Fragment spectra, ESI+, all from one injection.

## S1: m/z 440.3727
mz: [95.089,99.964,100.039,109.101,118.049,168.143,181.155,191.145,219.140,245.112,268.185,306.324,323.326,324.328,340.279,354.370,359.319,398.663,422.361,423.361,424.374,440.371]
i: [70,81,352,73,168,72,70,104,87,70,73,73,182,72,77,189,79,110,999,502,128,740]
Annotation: Composition C26H50NO4+; not identified further. RT 9.6 min.
Peak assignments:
  100.039: C4H6NO2+
  109.101: C8H13+
  118.049: C4H8NO3+
  354.370: C23H48NO+ (loss of C3H2O3)
  422.361: C26H48NO3+ (loss of H2O)
  440.371: C26H50NO4+ precursor

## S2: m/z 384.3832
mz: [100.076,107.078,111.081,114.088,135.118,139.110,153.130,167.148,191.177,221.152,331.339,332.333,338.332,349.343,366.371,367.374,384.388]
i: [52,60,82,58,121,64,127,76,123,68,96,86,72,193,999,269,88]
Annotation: Composition C24H50NO2+; not identified further. RT 9.6 min.
Peak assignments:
  100.076: C5H10NO+
  111.081: C7H11O+
  139.110: C9H15O+
  366.371: C24H48NO+ (loss of H2O)

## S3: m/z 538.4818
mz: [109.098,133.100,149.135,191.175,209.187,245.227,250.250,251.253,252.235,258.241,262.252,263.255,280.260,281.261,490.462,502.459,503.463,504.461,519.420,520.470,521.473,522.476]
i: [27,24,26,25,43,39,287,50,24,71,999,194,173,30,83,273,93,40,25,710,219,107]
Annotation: Composition C33H64NO4+; not identified further. RT 10.0 min.
Peak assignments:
  258.241: C15H32NO2+
  262.252: C18H32N+
  490.462: C32H60NO2+ (loss of CH4O2)
  502.459: C33H60NO2+ (loss of 2 H2O)
  520.470: C33H62NO3+ (loss of H2O)

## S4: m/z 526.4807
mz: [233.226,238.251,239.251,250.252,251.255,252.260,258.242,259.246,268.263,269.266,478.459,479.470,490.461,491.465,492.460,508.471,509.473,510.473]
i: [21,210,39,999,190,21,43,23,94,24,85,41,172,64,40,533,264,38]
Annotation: Composition C32H64NO4+; not identified further. RT 10.1 min.
Peak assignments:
  238.251: C16H32N+
  250.252: C17H32N+
  258.242: C15H32NO2+
  268.263: C17H34NO+
  478.459: C31H60NO2+ (loss of CH4O2)
  490.461: C32H60NO2+ (loss of 2 H2O)
  508.471: C32H62NO3+ (loss of H2O)

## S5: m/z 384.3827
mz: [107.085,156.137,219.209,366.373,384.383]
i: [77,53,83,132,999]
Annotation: Composition C24H50NO2+; not identified further. RT 10.2 min.
Chance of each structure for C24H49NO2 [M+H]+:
  NAE 22:0, CCCCCCCCCCCCCCCCCCCCCC(=O)NCCO, p=0.27
  8-(hexadecylamino)octanoic acid, CCCCCCCCCCCCCCCCNCCCCCCCC(=O)O, p=0.08
  something else, p=0.65
Peak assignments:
  107.085: C8H11+
  366.373: C24H48NO+ (loss of H2O)
  384.383: C24H50NO2+ precursor

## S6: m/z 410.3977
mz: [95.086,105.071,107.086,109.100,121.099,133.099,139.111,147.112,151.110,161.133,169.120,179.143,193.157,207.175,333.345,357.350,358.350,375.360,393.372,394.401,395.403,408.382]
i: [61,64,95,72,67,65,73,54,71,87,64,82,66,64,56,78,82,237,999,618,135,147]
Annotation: Composition C26H52NO2+; not identified further. RT 10.5 min.
Peak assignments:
  95.086: C7H11+
  107.086: C8H11+
  109.100: C8H13+
  139.111: C9H15O+
  179.143: C12H19O+
  357.350: C26H45+ (loss of 2 H2O + NH3)
  375.360: C26H47O+ (loss of H2O + NH3)
  393.372: C26H49O2+ (loss of NH3)

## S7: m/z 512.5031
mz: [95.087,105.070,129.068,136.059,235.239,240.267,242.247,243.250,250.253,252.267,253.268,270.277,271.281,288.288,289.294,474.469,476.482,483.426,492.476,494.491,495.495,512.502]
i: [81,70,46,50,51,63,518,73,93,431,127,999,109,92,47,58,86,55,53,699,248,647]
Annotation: Ion C32H66NO3+, likely [M+H]+ of C32H65NO3; structure open. RT 10.8 min.
Peak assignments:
  105.070: C8H9+
  240.267: C16H34N+
  242.247: C15H32NO+
  250.253: C17H32N+
  252.267: C17H34N+
  270.277: C17H36NO+
  288.288: C17H38NO2+
  476.482: C32H62NO+ (loss of 2 H2O)
  494.491: C32H64NO2+ (loss of H2O)
  512.502: C32H66NO3+ precursor

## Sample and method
Organism: Alcyonacea (coral)
Mass spectrometer: maXis 4G
Preparation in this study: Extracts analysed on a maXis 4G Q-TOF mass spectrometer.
Study design: Extracts of coral samples and some cyanobacterial collections were profiled by LC-MS/MS for a GNPS molecular networking survey.
Sample metadata: material: coral extract; method: maXis 4G, LC-MS/MS
Dataset: SIO coral
